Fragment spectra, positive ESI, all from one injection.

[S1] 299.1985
(55.055 | 6) <C4H7+>
(67.055 | 22) <C5H7+>
(68.058 | 7)
(69.070 | 12) <C5H9+>
(79.054 | 7) <C6H7+>
(81.070 | 35) <C6H9+>
(82.073 | 13)
(83.086 | 12) <C6H11+>
(85.065 | 7) <C5H9O+>
(93.070 | 15) <C7H9+>
(95.085 | 38) <C7H11+>
(96.089 | 15)
(97.101 | 7) <C7H13+>
(105.070 | 8) <C8H9+ (loss of C12H18O2)>
(107.086 | 11) <C8H11+ (loss of C12H16O2)>
(109.101 | 26) <C8H13+ (loss of C12H14O2)>
(110.105 | 12)
(119.086 | 20) <C9H11+ (loss of C11H16O2)>
(121.101 | 17) <C9H13+ (loss of C11H14O2)>
(123.117 | 7) <C9H15+ (loss of C11H12O2)>
(124.120 | 8)
(131.086 | 36) <C10H11+ (loss of C10H16O2)>
(132.089 | 6)
(133.101 | 7) <C10H13+ (loss of C10H14O2)>
(135.119 | 10)
(145.101 | 100) <C11H13+ (loss of C9H14O2)>
(146.105 | 13)
(147.117 | 17) <C11H15+ (loss of C9H12O2)>
(157.101 | 7) <C12H13+ (loss of C8H14O2)>
(159.119 | 10)
(171.117 | 17) <C13H15+ (loss of C7H12O2)>
(197.133 | 9) <C15H17+ (loss of C5H10O2)>
(253.195 | 15) <C19H25+ (loss of CH2O2)>
(262.229 | 9)
(280.235 | 21)
(299.200 | 92) <C20H27O2+ precursor>
Call: The ion is C20H27O2+. (p = 1.00). RT 282 s.

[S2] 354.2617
(67.054 | 29) <C5H7+>
(69.070 | 22) <C5H9+>
(81.070 | 59) <C6H9+>
(93.071 | 45) <C7H9+>
(95.085 | 54) <C7H11+>
(105.070 | 33) <C8H9+>
(107.085 | 53) <C8H11+>
(109.101 | 41) <C8H13+>
(119.086 | 41) <C9H11+>
(121.101 | 47) <C9H13+>
(131.087 | 22)
(133.101 | 34) <C10H13+>
(135.117 | 33) <C10H15+>
(145.101 | 60) <C11H13+>
(147.044 | 54) <C9H7O2+>
(147.117 | 44) <C11H15+>
(149.096 | 36) <C10H13O+>
(149.132 | 26) <C11H17+>
(157.101 | 20) <C12H13+ (loss of C8H23NO4)>
(159.117 | 48) <C12H15+ (loss of C8H21NO4)>
(161.132 | 37) <C12H17+ (loss of C8H19NO4)>
(171.119 | 20)
(173.132 | 25) <C13H17+ (loss of C7H19NO4)>
(185.133 | 20) <C14H17+ (loss of C6H19NO4)>
(199.149 | 32)
(213.164 | 35)
(227.179 | 44) <C17H23+ (loss of C3H13NO4)>
(241.195 | 32) <C18H25+ (loss of C2H11NO4)>
(276.236 | 23)
(277.215 | 19) <C18H29O2+ (loss of C2H7NO2)>
(294.242 | 100) <C18H32NO2+ (loss of C2H4O2)>
(295.245 | 22)
(309.257 | 38)
(319.248 | 18)
(337.253 | 59)
(354.263 | 71) <C20H36NO4+ precursor>
Call: The ion is C20H36NO4+. (p = 1.00). RT 293 s.

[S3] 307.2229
(55.055 | 24) <C4H7+>
(67.055 | 42) <C5H7+>
(69.070 | 37) <C5H9+>
(71.086 | 20) <C5H11+>
(79.055 | 34) <C6H7+>
(81.070 | 63) <C6H9+>
(83.085 | 34) <C6H11+>
(91.054 | 33) <C7H7+>
(93.071 | 41) <C7H9+>
(95.050 | 19) <C6H7O+>
(95.085 | 65) <C7H11+>
(97.101 | 24) <C7H13+>
(99.080 | 25) <C6H11O+>
(105.070 | 33) <C8H9+>
(107.086 | 57) <C8H11+>
(109.101 | 47) <C8H13+ (loss of C11H18O3)>
(111.082 | 33) <C7H11O+ (loss of C12H20O2)>
(119.086 | 43) <C9H11+ (loss of C10H20O3)>
(121.101 | 52) <C9H13+ (loss of C10H18O3)>
(123.117 | 28) <C9H15+ (loss of C10H16O3)>
(131.086 | 31) <C10H11+ (loss of C9H20O3)>
(133.101 | 36) <C10H13+ (loss of C9H18O3)>
(135.080 | 24) <C9H11O+ (loss of C10H20O2)>
(135.118 | 21)
(145.101 | 38) <C11H13+ (loss of C8H18O3)>
(147.117 | 33) <C11H15+ (loss of C8H16O3)>
(149.096 | 25) <C10H13O+ (loss of C9H18O2)>
(151.113 | 22)
(159.117 | 28) <C12H15+ (loss of C7H16O3)>
(161.134 | 22)
(163.112 | 28) <C11H15O+ (loss of C8H16O2)>
(173.135 | 23)
(275.200 | 100) <C18H27O2+ (loss of CH4O)>
(276.203 | 26)
(289.221 | 18)
(291.195 | 51) <C18H27O3+ (loss of CH4)>
Call: The ion is C19H31O3+. (p = 1.00). RT 293 s.
Chance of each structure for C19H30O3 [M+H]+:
- CCC=CCC1C(=O)C=CC1CCCCCCCC(=O)OC: 0.10
- not listed: 0.90

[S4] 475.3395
(67.055 | 14) <C5H7+>
(69.070 | 17) <C5H9+>
(81.070 | 35) <C6H9+>
(93.070 | 25) <C7H9+>
(95.085 | 52) <C7H11+>
(105.070 | 18) <C8H9+>
(107.085 | 35) <C8H11+>
(109.101 | 41) <C8H13+>
(119.086 | 54) <C9H11+>
(121.101 | 39) <C9H13+>
(123.117 | 20) <C9H15+>
(133.101 | 29) <C10H13+>
(135.080 | 12) <C9H11O+>
(135.117 | 25) <C10H15+>
(145.101 | 18) <C11H13+>
(147.117 | 22) <C11H15+>
(149.096 | 52) <C10H13O+>
(149.132 | 25) <C11H17+>
(151.075 | 24) <C9H11O2+>
(159.117 | 25) <C12H15+>
(161.132 | 28) <C12H17+>
(165.091 | 17)
(173.135 | 23)
(175.148 | 27) <C13H19+>
(177.164 | 37)
(185.132 | 11) <C14H17+>
(187.148 | 20) <C14H19+>
(189.128 | 15) <C13H17O+>
(189.164 | 20) <C14H21+>
(191.106 | 14) <C12H15O2+>
(193.159 | 11) <C13H21O+>
(199.149 | 11) <C15H19+>
(201.164 | 13) <C15H21+>
(304.262 | 100)
(305.267 | 19)
(335.257 | 17)
Call: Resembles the [M+H]+ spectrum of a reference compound (CC(C(O)C=CC(C)(C)O)C1CCC2(C)C3C(=O)C=C4C(CCC(O)C4(C)C)C3(C)CCC12C, m/z 473.3625); the precursor differs by +O -CH2. Ion C29H47O5+, neutral C29H46O5. The formula is firmer than the structure. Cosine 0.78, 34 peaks. RT 298 s.

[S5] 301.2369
(55.055 | 9) <C4H7+>
(67.054 | 31) <C5H7+>
(69.070 | 13) <C5H9+>
(79.054 | 7) <C6H7+>
(81.070 | 53) <C6H9+>
(83.086 | 14) <C6H11+>
(93.070 | 15) <C7H9+>
(95.085 | 63) <C7H11+>
(97.101 | 17) <C7H13+>
(107.085 | 17) <C8H11+ (loss of C9H22O4)>
(109.101 | 63) <C8H13+ (loss of C9H20O4)>
(110.104 | 6)
(119.086 | 8) <C9H11+ (loss of C8H22O4)>
(121.101 | 28) <C9H13+ (loss of C8H20O4)>
(123.117 | 29) <C9H15+ (loss of C8H18O4)>
(125.096 | 13) <C8H13O+ (loss of C9H20O3)>
(131.086 | 6) <C10H11+ (loss of C7H22O4)>
(133.101 | 19) <C10H13+ (loss of C7H20O4)>
(135.117 | 20) <C10H15+ (loss of C7H18O4)>
(137.096 | 8) <C9H13O+ (loss of C8H20O3)>
(137.133 | 7) <C10H17+ (loss of C7H16O4)>
(139.112 | 5) <C9H15O+ (loss of C8H18O3)>
(145.101 | 10) <C11H13+ (loss of C6H20O4)>
(147.117 | 9) <C11H15+ (loss of C6H18O4)>
(149.132 | 10) <C11H17+ (loss of C6H16O4)>
(151.112 | 6) <C10H15O+ (loss of C7H18O3)>
(159.117 | 12) <C12H15+ (loss of C5H18O4)>
(173.132 | 9)
(205.195 | 7) <C15H25+ (loss of C2H8O4)>
(215.179 | 25) <C16H23+ (loss of CH10O4)>
(233.190 | 33) <C16H25O+ (loss of CH8O3)>
(234.193 | 6)
(251.200 | 100) <C16H27O2+ (loss of CH6O2)>
(252.204 | 19)
(255.210 | 11)
(269.210 | 22) <C16H29O3+ (loss of CH4O)>
Call: Likely formula C17H32O4 ([M+H]+, ion C17H33O4+). (p = 0.98). RT 294 s.
Chance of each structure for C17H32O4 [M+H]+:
- methyl 16-hydroxy-9-oxohexadecanoate, COC(=O)CCCCCCCC(=O)CCCCCCCO: 0.49
- methyl 16-hydroxy-8-oxohexadecanoate, COC(=O)CCCCCCC(=O)CCCCCCCCO: 0.05
- not listed: 0.46

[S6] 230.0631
(72.082 | 1)
(81.071 | 1)
(158.061 | 1) <C10H8NO+ (loss of C3H4S)>
(169.054 | 1)
(170.062 | 1)
(197.084 | 2)
(202.032 | 14) <C11H8NOS+ (loss of C2H4)>
(203.039 | 1)
(215.042 | 1)
(230.063 | 100) <C13H12NOS+ precursor>
Call: Likely formula C13H11NOS ([M+H]+, ion C13H12NOS+). (p = 0.91). RT 282 s.
Chance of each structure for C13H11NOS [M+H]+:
- CCN1C(=O)c2cccc3c(S)ccc1c23 (in silico): 0.13
- not listed: 0.87

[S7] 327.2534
(55.055 | 21) <C4H7+>
(57.070 | 18) <C4H9+>
(67.055 | 42) <C5H7+>
(69.070 | 44) <C5H9+>
(71.086 | 39) <C5H11+>
(74.060 | 31)
(79.054 | 25) <C6H7+>
(81.070 | 72) <C6H9+>
(83.086 | 40) <C6H11+>
(93.070 | 41) <C7H9+>
(95.085 | 61) <C7H11+>
(97.101 | 22) <C7H13+>
(99.080 | 42) <C6H11O+>
(105.070 | 21) <C8H9+>
(107.086 | 40) <C8H11+>
(109.101 | 50) <C8H13+>
(119.086 | 31) <C9H11+>
(121.101 | 37) <C9H13+>
(123.117 | 18) <C9H15+>
(125.096 | 19) <C8H13O+>
(131.086 | 18) <C10H11+ (loss of C9H24O4)>
(133.101 | 33) <C10H13+ (loss of C9H22O4)>
(135.117 | 45) <C10H15+ (loss of C9H20O4)>
(137.096 | 16) <C9H13O+ (loss of C10H22O3)>
(141.128 | 48) <C9H17O+ (loss of C10H18O3)>
(145.101 | 24) <C11H13+ (loss of C8H22O4)>
(147.117 | 31) <C11H15+ (loss of C8H20O4)>
(159.117 | 16) <C12H15+ (loss of C7H20O4)>
(161.132 | 39) <C12H17+ (loss of C7H18O4)>
(163.112 | 19) <C11H15O+ (loss of C8H20O3)>
(169.122 | 21) <C10H17O2+ (loss of C9H18O2)>
(173.135 | 15)
(277.215 | 70) <C18H29O2+ (loss of CH6O2)>
(295.226 | 100) <C18H31O3+ (loss of CH4O)>
(296.230 | 24)
(311.202 | 19)
Call: Likely formula C19H34O4 ([M+H]+, ion C19H35O4+). (p = 0.96). RT 299 s.

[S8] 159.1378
(55.055 | 12) <C4H7+ (loss of C5H12O2)>
(55.935 | 4)
(57.070 | 2)
(67.055 | 49) <C5H7+ (loss of C4H12O2)>
(68.058 | 3)
(69.070 | 3)
(79.054 | 4)
(81.070 | 100) <C6H9+ (loss of C3H10O2)>
(82.073 | 8)
(83.086 | 3)
(85.065 | 3)
(95.085 | 12) <C7H11+ (loss of C2H8O2)>
(105.070 | 3)
(113.964 | 2)
(119.086 | 4)
(123.117 | 8) <C9H15+ (loss of 2 H2O)>
(128.951 | 4)
(133.101 | 2)
(146.961 | 3)
Call: Likely formula C9H18O2 ([M+H]+, ion C9H19O2+). (p = 0.97). RT 286 s.
Chance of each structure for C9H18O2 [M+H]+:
- 9-hydroxynonan-2-one, CC(=O)CCCCCCCO: 0.11
- 2-cyclohexylpropane-1,3-diol, OCC(CO)C1CCCCC1: 0.04
- not listed: 0.85

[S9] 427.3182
(57.070 | 24) <C4H9+>
(67.055 | 14) <C5H7+>
(69.070 | 19) <C5H9+>
(71.086 | 19) <C5H11+>
(81.070 | 53) <C6H9+>
(83.086 | 20) <C6H11+>
(93.070 | 18) <C7H9+>
(95.085 | 72) <C7H11+>
(105.070 | 15) <C8H9+>
(107.085 | 31) <C8H11+>
(109.101 | 54) <C8H13+>
(119.087 | 25)
(121.101 | 34) <C9H13+>
(123.117 | 20) <C9H15+>
(133.101 | 25) <C10H13+>
(135.080 | 35) <C9H11O+>
(135.117 | 34) <C10H15+>
(145.103 | 18)
(147.117 | 24) <C11H15+>
(149.096 | 22) <C10H13O+>
(149.133 | 33) <C11H17+>
(159.117 | 24) <C12H15+>
(161.132 | 30) <C12H17+>
(163.148 | 31) <C12H19+>
(171.119 | 15)
(173.132 | 25) <C13H17+>
(175.148 | 48) <C13H19+>
(177.164 | 43) <C13H21+>
(187.148 | 23) <C14H19+>
(189.164 | 35) <C14H21+>
(217.159 | 15) <C15H21O+>
(233.157 | 18)
(285.241 | 100) <C17H33O3+ (loss of C11H10)>
(286.245 | 76)
(409.310 | 27) <C28H41O2+ (loss of H2O)>
(427.320 | 30) <C28H43O3+ precursor>
Call: The ion is C28H43O3+. (p = 0.99). RT 289 s.

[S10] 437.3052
(81.070 | 55) <C6H9+>
(93.070 | 34) <C7H9+>
(95.085 | 94) <C7H11+>
(105.070 | 40) <C8H9+>
(107.086 | 70) <C8H11+>
(109.101 | 43) <C8H13+>
(119.086 | 72) <C9H11+>
(121.101 | 56) <C9H13+>
(123.117 | 19) <C9H15+>
(131.086 | 39) <C10H11+>
(133.101 | 61) <C10H13+>
(135.117 | 40) <C10H15+>
(145.101 | 73) <C11H13+>
(147.117 | 53) <C11H15+>
(149.096 | 25) <C10H13O+>
(149.132 | 38) <C11H17+>
(157.101 | 27) <C12H13+>
(159.117 | 83) <C12H15+>
(161.132 | 54) <C12H17+>
(163.148 | 40) <C12H19+>
(171.117 | 43) <C13H15+>
(173.133 | 76) <C13H17+>
(175.148 | 62) <C13H19+>
(183.117 | 20) <C14H15+>
(185.133 | 42) <C14H17+>
(187.148 | 100) <C14H19+>
(189.128 | 24) <C13H17O+>
(189.164 | 49) <C14H21+>
(199.148 | 40) <C15H19+>
(201.164 | 63) <C15H21+>
(203.143 | 23) <C14H19O+>
(203.180 | 20) <C15H23+>
(213.164 | 24) <C16H21+>
(233.154 | 23) <C15H21O2+>
(419.302 | 24)
(437.303 | 62) <C29H41O3+ precursor>
Call: The ion is C29H41O3+. (p = 1.00). RT 287 s.

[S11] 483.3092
(81.070 | 37)
(93.070 | 28) <C7H9+>
(95.085 | 81) <C7H11+>
(105.070 | 22) <C8H9+>
(107.085 | 46)
(109.101 | 43) <C8H13+>
(119.086 | 62) <C9H11+>
(121.101 | 58) <C9H13+>
(123.080 | 22)
(123.117 | 25) <C9H15+>
(133.101 | 47) <C10H13+>
(135.117 | 35) <C10H15+>
(145.101 | 48) <C11H13+>
(147.117 | 50) <C11H15+>
(157.101 | 30) <C12H13+>
(159.117 | 100) <C12H15+>
(161.132 | 88) <C12H17+>
(171.117 | 54) <C13H15+>
(173.132 | 56) <C13H17+>
(175.148 | 42) <C13H19+>
(183.117 | 38) <C14H15+>
(185.133 | 67) <C14H17+>
(187.148 | 44) <C14H19+>
(189.128 | 36) <C13H17O+>
(189.164 | 25) <C14H21+>
(199.148 | 26) <C15H19+>
(201.164 | 31) <C15H21+>
(203.143 | 63)
(215.143 | 28)
(217.158 | 25) <C15H21O+>
(231.138 | 50) <C15H19O2+>
(233.153 | 22)
(235.169 | 29) <C15H23O2+>
(247.169 | 24)
(437.305 | 27) <C29H41O3+ (loss of CH2O2)>
(465.300 | 29)
Call: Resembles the [M+H-H2O]+ spectrum of Arjungenin (CC1(C)CCC2(C(=O)O)CCC3(C)C(=CCC4C5(C)CC(O)C(O)C(C)(CO)C5CCC43C)C2C1O, m/z 487.3418); the precursor differs by -H4. That gives C30H43O5+. The link is tentative. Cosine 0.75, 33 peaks. RT 288 s.

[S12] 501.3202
(81.070 | 67) <C6H9+>
(93.071 | 54) <C7H9+>
(95.085 | 100) <C7H11+>
(105.071 | 44) <C8H9+>
(107.087 | 82) <C8H11+>
(109.101 | 65) <C8H13+>
(119.086 | 100) <C9H11+>
(121.101 | 74) <C9H13+>
(123.118 | 38)
(133.103 | 72)
(135.117 | 51) <C10H15+>
(145.101 | 65) <C11H13+>
(147.117 | 79) <C11H15+>
(149.098 | 31)
(157.103 | 31)
(159.117 | 87) <C12H15+>
(161.096 | 33) <C11H13O+>
(161.135 | 85)
(171.119 | 55)
(173.133 | 75) <C13H17+>
(175.148 | 85) <C13H19+>
(183.117 | 33) <C14H15+>
(185.133 | 58) <C14H17+>
(187.151 | 56)
(189.128 | 33) <C13H17O+>
(189.164 | 36) <C14H21+>
(199.148 | 46) <C15H19+>
(201.164 | 37) <C15H21+>
(203.143 | 63) <C14H19O+>
(217.159 | 37) <C15H21O+>
(221.154 | 40) <C14H21O2+>
(231.138 | 38) <C15H19O2+>
(235.169 | 31) <C15H23O2+>
(419.297 | 32) <C29H39O2+ (loss of CH6O4)>
(437.304 | 48) <C29H41O3+ (loss of CH2O2 + H2O)>
(465.300 | 45) <C30H41O4+ (loss of 2 H2O)>
Call: Likely formula C30H44O6 ([M+H]+, ion C30H45O6+). (p = 0.93). RT 292 s.
Chance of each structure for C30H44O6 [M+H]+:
- Diospyric acid a, C=C1CCC2(C(=O)O)CCC3(C)C(=CCC4C5(C)CCC(O)C(C)(C(=O)O)C5CCC43C)C2C1(C)O: 0.08
- CC1=C(C)C2C3=CCC4C5(C)CC(O)C(O)C(C)(C(=O)O)C5CCC4(C)C3(C)CCC2C(C(=O)O)C1: 0.04
- CC1CC(=O)C2(C)CCC3(C)C(=C(O)C(=O)C4C5(C)CCC(O)C(C)(C(=O)O)C5CCC43C)C2C1C: 0.04
- CC1(C)C=C2C3=CCC4C5(C)CC(O)C(O)C(C)(C(=O)O)C5CCC4(C)C3(C)CCC2(C(=O)O)CC1: 0.03
- not listed: 0.81

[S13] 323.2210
(67.055 | 2)
(69.070 | 4)
(81.070 | 4) <C6H9+>
(83.086 | 3)
(95.085 | 6) <C7H11+>
(97.101 | 2)
(109.101 | 3)
(111.044 | 4)
(123.044 | 100) <C7H7O2+>
(124.047 | 9)
(137.060 | 3)
(149.060 | 4)
(163.075 | 6) <C10H11O2+ (loss of C9H20O2)>
(277.215 | 4)
(305.210 | 42) <C19H29O3+ (loss of H2O)>
(306.213 | 11)
(323.221 | 2) <C19H31O4+ precursor>
Call: The ion is C19H31O4+. (p = 1.00). RT 300 s.

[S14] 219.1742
(69.071 | 1) <C5H9+ (loss of C10H14O)>
(81.071 | 1) <C6H9+ (loss of C9H14O)>
(93.071 | 1) <C7H9+ (loss of C8H14O)>
(95.086 | 1) <C7H11+ (loss of C8H12O)>
(105.071 | 1) <C8H9+ (loss of C7H14O)>
(107.087 | 1) <C8H11+ (loss of C7H12O)>
(119.087 | 2)
(121.103 | 2)
(133.103 | 1)
(147.118 | 1)
(161.134 | 2)
(203.143 | 19) <C14H19O+ (loss of CH4)>
(204.150 | 3)
(219.174 | 100) <C15H23O+ precursor>
Call: The ion is C15H23O+. (p = 1.00). RT 296 s.

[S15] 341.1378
(81.070 | 3)
(93.070 | 2)
(95.085 | 4)
(107.049 | 4) <C7H7O+>
(107.085 | 2)
(109.101 | 2)
(121.065 | 5) <C8H9O+>
(121.101 | 2)
(133.101 | 2)
(141.019 | 3)
(147.044 | 5) <C9H7O2+ (loss of C11H14O3)>
(165.018 | 67) <C8H5O4+ (loss of C12H16O)>
(166.022 | 6)
(179.034 | 2) <C9H7O4+ (loss of C11H14O)>
(183.029 | 100) <C8H7O5+ (loss of C12H14)>
(184.032 | 9)
(191.034 | 6) <C10H7O4+ (loss of C10H14O)>
(221.081 | 3) <C12H13O4+ (loss of C8H8O)>
(285.075 | 59) <C16H13O5+ (loss of C4H8)>
(286.078 | 13)
(341.138 | 33) <C20H21O5+ precursor>
Call: [M+H]+ of C20H20O5. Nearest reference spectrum 8-Prenylnaringenin, CC(C)=CCc1c(O)cc(O)c2c1OC(c1ccc(O)cc1)CC2=O; the fit is partial, so an isomer is as likely. Ambiguous: 6-Prenylnaringenin (CC(C)=CCc1c(O)cc2c(c1O)C(=O)CC(c1ccc(O)cc1)O2) fits too. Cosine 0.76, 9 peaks. RT 287 s.

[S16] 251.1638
(57.070 | 59) <C4H9+ (loss of C11H14O3)>
(58.074 | 3)
(67.055 | 4)
(69.070 | 2)
(81.070 | 7)
(93.070 | 2)
(95.049 | 3) <C6H7O+ (loss of C9H16O2)>
(95.085 | 5)
(107.085 | 2)
(109.101 | 4)
(121.101 | 2)
(123.117 | 3)
(139.039 | 17) <C7H7O3+ (loss of C8H16)>
(153.055 | 5)
(177.055 | 13)
(177.091 | 2) <C11H13O2+ (loss of C4H10O)>
(178.058 | 2)
(191.108 | 3)
(195.065 | 20)
(195.102 | 90) <C11H15O3+ (loss of C4H8)>
(196.069 | 3)
(196.105 | 12)
(233.153 | 2) <C15H21O2+ (loss of H2O)>
(251.164 | 100) <C15H23O3+ precursor>
Call: Formula C15H22O3, ion [M+H]+. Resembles 3,5-Di-Tert-Butyl-4-Hydroxybenzoic Acid (CC(C)(C)c1cc(C(=O)O)cc(C(C)(C)C)c1O) but not peak for peak; possibly an isomer. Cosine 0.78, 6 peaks. RT 298 s.

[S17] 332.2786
(55.055 | 8) <C4H7+>
(67.054 | 52) <C5H7+>
(69.070 | 18) <C5H9+>
(71.049 | 11) <C4H7O+>
(79.054 | 8) <C6H7+>
(81.070 | 100) <C6H9+>
(83.086 | 20) <C6H11+>
(85.065 | 12) <C5H9O+>
(93.070 | 17) <C7H9+>
(95.085 | 99) <C7H11+>
(97.101 | 17) <C7H13+>
(105.070 | 9) <C8H9+>
(107.085 | 18) <C8H11+>
(109.101 | 72) <C8H13+>
(119.086 | 12) <C9H11+>
(121.101 | 31) <C9H13+>
(123.117 | 46) <C9H15+>
(131.086 | 9) <C10H11+>
(133.101 | 15) <C10H13+ (loss of C8H25NO4)>
(135.117 | 21) <C10H15+ (loss of C8H23NO4)>
(137.133 | 17) <C10H17+ (loss of C8H21NO4)>
(145.101 | 8) <C11H13+ (loss of C7H25NO4)>
(147.117 | 19) <C11H15+ (loss of C7H23NO4)>
(149.133 | 10) <C11H17+ (loss of C7H21NO4)>
(155.107 | 12) <C9H15O2+ (loss of C9H23NO2)>
(159.117 | 8) <C12H15+ (loss of C6H23NO4)>
(161.132 | 21) <C12H17+ (loss of C6H21NO4)>
(165.127 | 10) <C11H17O+ (loss of C7H21NO3)>
(173.117 | 28) <C9H17O3+ (loss of C9H21NO)>
(173.133 | 8) <C13H17+ (loss of C5H21NO4)>
(179.143 | 10) <C12H19O+ (loss of C6H19NO3)>
(243.210 | 14) <C18H27+ (loss of H11NO4)>
(261.221 | 32) <C18H29O+ (loss of H9NO3)>
(279.231 | 76) <C18H31O2+ (loss of 2 H2O + NH3)>
(280.234 | 17)
(297.241 | 17) <C18H33O3+ (loss of H2O + NH3)>
Call: Likely formula C18H34O4 ([M+NH4]+, ion C18H38NO4+). (p = 0.98). RT 285 s.

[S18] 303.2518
(55.055 | 26) <C4H7+>
(57.070 | 21) <C4H9+>
(67.055 | 34) <C5H7+>
(69.070 | 98) <C5H9+>
(81.070 | 79) <C6H9+>
(83.086 | 89) <C6H11+>
(91.054 | 17) <C7H7+>
(93.070 | 33) <C7H9+>
(95.085 | 100) <C7H11+>
(97.065 | 24) <C6H9O+>
(97.101 | 92) <C7H13+>
(99.082 | 16) <C6H11O+>
(105.070 | 24) <C8H9+ (loss of C9H26O4)>
(107.086 | 40) <C8H11+ (loss of C9H24O4)>
(109.101 | 55) <C8H13+ (loss of C9H22O4)>
(111.080 | 17) <C7H11O+ (loss of C10H24O3)>
(111.117 | 43) <C8H15+ (loss of C9H20O4)>
(119.086 | 38) <C9H11+ (loss of C8H24O4)>
(121.101 | 88) <C9H13+ (loss of C8H22O4)>
(123.117 | 34) <C9H15+ (loss of C8H20O4)>
(133.101 | 44) <C10H13+ (loss of C7H22O4)>
(135.117 | 83) <C10H15+ (loss of C7H20O4)>
(137.133 | 22) <C10H17+ (loss of C7H18O4)>
(139.112 | 27)
(147.117 | 43) <C11H15+ (loss of C6H20O4)>
(153.127 | 23)
(161.132 | 43) <C12H17+ (loss of C5H18O4)>
(165.127 | 15)
(175.149 | 23)
(180.102 | 23)
(217.195 | 99) <C16H25+ (loss of CH10O4)>
(218.198 | 16)
(235.205 | 99) <C16H27O+ (loss of CH8O3)>
(236.209 | 20)
(253.216 | 32)
(285.243 | 16) <C17H33O3+ (loss of H2O)>
Call: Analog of Nephrosteranic acid (CCCCCCCCCCCC1OC(=O)C(C)C1C(=O)O); mass difference +4.0313, +H4. So [M+H]+ of C17H34O4. The scaffold is a hypothesis. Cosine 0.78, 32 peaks. RT 284 s.

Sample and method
Organism: Mus musculus
MS platform: Q-Exactive
Preparation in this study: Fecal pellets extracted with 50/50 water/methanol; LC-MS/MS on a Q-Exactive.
Sample metadata: treatment: room air control; medium: high-fat diet; setting: On counter; cage: 11; time: collection 1; material: feces; latitude and longitude as deposited: 32.84 N, 117.26 W; dose: 4 weeks; extract: 50/50 water/methanol; genotype: LDLR knockout
Study: Mouse Fecal Metabolites
